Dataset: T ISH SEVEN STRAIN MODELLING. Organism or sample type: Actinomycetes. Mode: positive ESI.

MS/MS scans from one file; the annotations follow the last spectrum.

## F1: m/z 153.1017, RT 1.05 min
95.058 (4), 96.045 (2), 96.080 (3), 105.057 (2), 107.060 (28, C6H7N2+), 108.067 (19), 109.076 (7, C6H9N2+), 110.057 (2), 110.082 (11), 111.076 (2), 121.075 (19, C7H9N2+), 122.082 (48), 123.092 (64, C7H11N2+), 124.070 (2), 124.094 (17), 125.070 (7, C6H9N2O+), 133.075 (5), 134.078 (2), 135.091 (100, C8H11N2+), 136.092 (9), 151.120 (1), 153.103 (8, C8H13N2O+ precursor)
## F2: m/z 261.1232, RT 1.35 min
96.044 (5, C5H6NO+), 98.061 (5), 107.048 (100, C7H7O+), 108.051 (7), 113.071 (18, C5H9N2O+), 114.075 (4), 119.050 (15, C8H7O+), 121.066 (4), 126.078 (4), 136.075 (76, C8H10NO+), 137.076 (16), 147.042 (15), 153.063 (6), 154.073 (68), 155.082 (42, C7H11N2O2+), 156.087 (4), 164.071 (4, C9H10NO2+), 169.127 (6), 188.102 (17), 197.129 (7), 233.129 (15, C13H17N2O2+), 261.124 (17, C14H17N2O3+ precursor)
## F3: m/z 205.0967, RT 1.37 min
95.012 (5, C5H3O2+), 103.054 (52, C8H7+), 104.057 (7), 105.070 (6, C8H9+), 114.041 (22), 117.055 (12), 119.071 (5), 120.080 (100, C8H10N+), 121.079 (5), 122.058 (7), 130.065 (22, C9H8N+), 131.047 (12), 132.081 (18, C9H10N+), 133.077 (4), 147.068 (8), 148.076 (12, C9H10NO+), 149.106 (7, C9H13N2+), 150.090 (11, C9H12NO+), 162.057 (4), 168.017 (6), 178.086 (11, C10H12NO2+), 188.069 (9, C11H10NO2+)
## F4: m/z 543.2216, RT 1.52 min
159.085 (3), 166.094 (3), 184.024 (3), 208.121 (3), 219.095 (3), 231.964 (3), 268.069 (3), 281.139 (7), 282.034 (3), 283.105 (100), 284.110 (12), 285.109 (6), 287.036 (3), 303.029 (3), 317.084 (6, C12H14N4NaO5+), 317.331 (3), 321.082 (2), 322.969 (3), 335.091 (14), 336.101 (4, C21H15NNaO2+), 337.083 (5), 363.082 (5, C19H16NaO6+)
## F5: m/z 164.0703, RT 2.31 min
95.037 (22), 96.043 (6), 110.031 (5), 112.034 (5), 117.059 (8), 120.043 (27, C7H6NO+), 121.052 (40), 122.061 (21, C7H8NO+), 122.084 (6), 123.068 (5), 124.089 (5), 126.053 (4), 127.028 (12), 134.058 (17, C8H8NO+), 136.037 (10), 136.076 (15, C8H10NO+), 146.057 (24), 147.061 (8), 148.038 (5, C8H6NO2+), 149.046 (18), 150.056 (4), 164.070 (100, C9H10NO2+ precursor)
## F6: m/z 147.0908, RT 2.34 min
105.046 (3), 110.055 (4), 117.057 (4), 118.068 (3), 120.086 (4), 122.070 (3), 130.066 (5, C9H8N+), 131.060 (36, C8H7N2+), 132.067 (45), 145.076 (9), 147.091 (100, C9H11N2+ precursor)
## F7: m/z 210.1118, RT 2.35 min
103.054 (4), 114.091 (7, C6H12NO+), 117.059 (9), 119.049 (56, C8H7O+), 120.054 (4), 123.066 (6), 133.072 (4), 134.058 (4), 136.006 (5), 136.051 (25), 137.061 (5), 144.071 (4), 148.077 (5), 151.076 (100, C9H11O2+), 152.075 (6), 154.070 (4), 164.108 (4), 169.075 (7), 182.082 (8), 183.149 (7), 192.063 (5), 193.050 (4)
## F8: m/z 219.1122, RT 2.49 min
103.053 (11, C8H7+), 105.071 (5), 113.035 (11, C4H5N2O2+), 118.063 (7), 120.080 (100, C8H10N+), 121.085 (13), 128.057 (5), 129.069 (6, C10H9+), 130.063 (5), 131.084 (2), 144.079 (4), 146.096 (12, C10H12N+), 147.100 (4), 148.075 (3), 156.082 (4), 157.080 (2), 160.108 (2), 164.045 (2), 164.108 (4), 199.121 (2), 202.086 (4), 208.969 (2)

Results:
F1 (153.1017): Likely formula C8H12N2O ([M+H]+, ion C8H13N2O+). Estimated probability 0.94.
Possible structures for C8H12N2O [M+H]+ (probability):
- 2-(3,6-dimethylpyrazin-2-yl)ethanol, Cc1cnc(C)c(CCO)n1 0.30
- 2-(5,6-dimethylpyrazin-2-yl)ethanol, Cc1ncc(CCO)nc1C 0.07
- Cc1cnc(CCO)c(C)n1 (in silico) 0.06
- none of these 0.57
F2 (261.1232): Tentative: cyclo(tyrosyl-prolyl) (C14H16N2O3, [M+H]+), O=C1NC(Cc2ccc(O)cc2)C(=O)N2CCCC12, or a close isomer.
F3 (205.0967): The ion is C11H13N2O2+. Class: Carboxylic acids and derivatives. Estimated probability 0.97.
F4 (543.2216): The ion is C28H32N4NaO6+. Class: Carboxylic acids and derivatives.
F5 (164.0703): Likely formula C9H9NO2 ([M+H]+, ion C9H10NO2+). Estimated probability 0.94.
Possible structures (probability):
- N-methyldopaminechrome, CN1CCC2=CC(=O)C(=O)C=C21 as [M+H]+ 0.14
- Adrenalone, CNCC(=O)c1ccc(O)c(O)c1 as [M+H-H2O]+ 0.03
- none of these 0.83
F6 (147.0908): The ion is C9H11N2+.
F7 (210.1118): The ion is C11H16NO3+. Estimated probability 1.00.
F8 (219.1122): Likely formula C12H14N2O2 ([M+H]+, ion C12H15N2O2+). Estimated probability 0.93.
Possible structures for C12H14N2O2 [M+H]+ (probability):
- Cyclo(L-Phe-Ala), CC1NC(=O)C(Cc2ccccc2)NC1=O 0.25
- none of these 0.75
